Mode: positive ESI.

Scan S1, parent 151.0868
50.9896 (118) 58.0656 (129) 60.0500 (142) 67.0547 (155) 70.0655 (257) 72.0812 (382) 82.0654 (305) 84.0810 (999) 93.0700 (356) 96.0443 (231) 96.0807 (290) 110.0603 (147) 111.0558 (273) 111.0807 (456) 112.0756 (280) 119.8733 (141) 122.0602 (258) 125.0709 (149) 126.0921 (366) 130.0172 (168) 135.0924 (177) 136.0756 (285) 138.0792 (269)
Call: Composition C8H11N2O+; not identified further. Confidence 0.97. RT = 79 s.
Assigned peaks: m/z 58.0656 C3H8N+ (loss of C5H3NO) | m/z 67.0547 C5H7+ (loss of C3H4N2O) | m/z 70.0655 C4H8N+ (loss of C4H3NO) | m/z 82.0654 C5H8N+ (loss of C3H3NO) | m/z 84.0810 C5H10N+ (loss of C3HNO) | m/z 93.0700 C7H9+ (loss of CH2N2O) | m/z 96.0443 C5H6NO+ (loss of C3H5N) | m/z 96.0807 C6H10N+ (loss of C2HNO) | m/z 110.0603 C6H8NO+ (loss of C2H3N) | m/z 111.0558 C5H7N2O+ (loss of C3H4) | m/z 111.0807 C7H11O+ (loss of CN2) | m/z 112.0756 C6H10NO+ (loss of C2HN) | m/z 122.0602 C7H8NO+ (loss of CH3N) | m/z 125.0709 C6H9N2O+ (loss of C2H2) | m/z 138.0792 C7H10N2O+•

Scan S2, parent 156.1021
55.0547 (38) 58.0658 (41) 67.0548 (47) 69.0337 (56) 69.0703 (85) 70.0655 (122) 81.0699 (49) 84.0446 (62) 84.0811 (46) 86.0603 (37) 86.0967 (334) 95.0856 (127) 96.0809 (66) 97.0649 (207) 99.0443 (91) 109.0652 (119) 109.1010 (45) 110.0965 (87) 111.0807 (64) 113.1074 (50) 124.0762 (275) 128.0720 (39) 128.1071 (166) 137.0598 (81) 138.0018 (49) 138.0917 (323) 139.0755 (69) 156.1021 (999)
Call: C8H14NO2+; most likely C8H13NO2 as [M+H]+. No structure assigned. Confidence 0.87. RT = 81 s.
Assigned peaks: m/z 55.0547 C4H7+ (loss of C4H7NO2) | m/z 58.0658 C3H8N+ (loss of C5H6O2) | m/z 67.0548 C5H7+ (loss of C3H7NO2) | m/z 69.0337 C4H5O+ (loss of C4H9NO) | m/z 69.0703 C5H9+ (loss of C3H5NO2) | m/z 70.0655 C4H8N+ (loss of C4H6O2) | m/z 81.0699 C6H9+ (loss of C2H5NO2) | m/z 84.0446 C4H6NO+ (loss of C4H8O) | m/z 84.0811 C5H10N+ (loss of C3H4O2) | m/z 86.0603 C4H8NO+ (loss of C4H6O) | m/z 86.0967 C5H12N+ (loss of C3H2O2) | m/z 95.0856 C7H11+ (loss of CH3NO2) | m/z 96.0809 C6H10N+ (loss of C2H4O2) | m/z 97.0649 C6H9O+ (loss of C2H5NO) | m/z 99.0443 C5H7O2+ (loss of C3H7N) | m/z 109.0652 C7H9O+ (loss of CH5NO) | m/z 110.0965 C7H12N+ (loss of CH2O2) | m/z 111.0807 C7H11O+ (loss of CH3NO) | m/z 124.0762 C7H10NO+ (loss of CH4O) | m/z 128.1071 C7H14NO+ (loss of CO) | m/z 138.0917 C8H12NO+ (loss of H2O) | m/z 139.0755 C8H11O2+ (loss of NH3) | m/z 156.1021 precursor

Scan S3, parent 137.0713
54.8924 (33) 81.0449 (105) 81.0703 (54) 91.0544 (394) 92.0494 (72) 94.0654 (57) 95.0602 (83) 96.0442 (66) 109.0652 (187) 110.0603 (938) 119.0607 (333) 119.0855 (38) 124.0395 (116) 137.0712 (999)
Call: Composition C7H9N2O+; not identified further. Confidence 1.00. RT = 81 s.
Assigned peaks: m/z 81.0449 C4H5N2+ (loss of C3H4O) | m/z 81.0703 C6H9+ (loss of CN2O) | m/z 92.0494 C6H6N+ (loss of CH3NO) | m/z 94.0654 C6H8N+ (loss of HNCO) | m/z 95.0602 C5H7N2+ (loss of C2H2O) | m/z 96.0442 C5H6NO+ (loss of C2H3N) | m/z 110.0603 C6H8NO+ (loss of HCN) | m/z 119.0607 C7H7N2+ (loss of H2O) | m/z 137.0712 precursor

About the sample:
Sample origin: Homo sapiens
Instrument: Q Exactive
Treatment: peroxymonosulfate bleaching
Material: tooth crown (enamel and dentin)
Method: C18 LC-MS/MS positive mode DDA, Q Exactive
Dataset: phase 3 300 human teeth samples
Keywords: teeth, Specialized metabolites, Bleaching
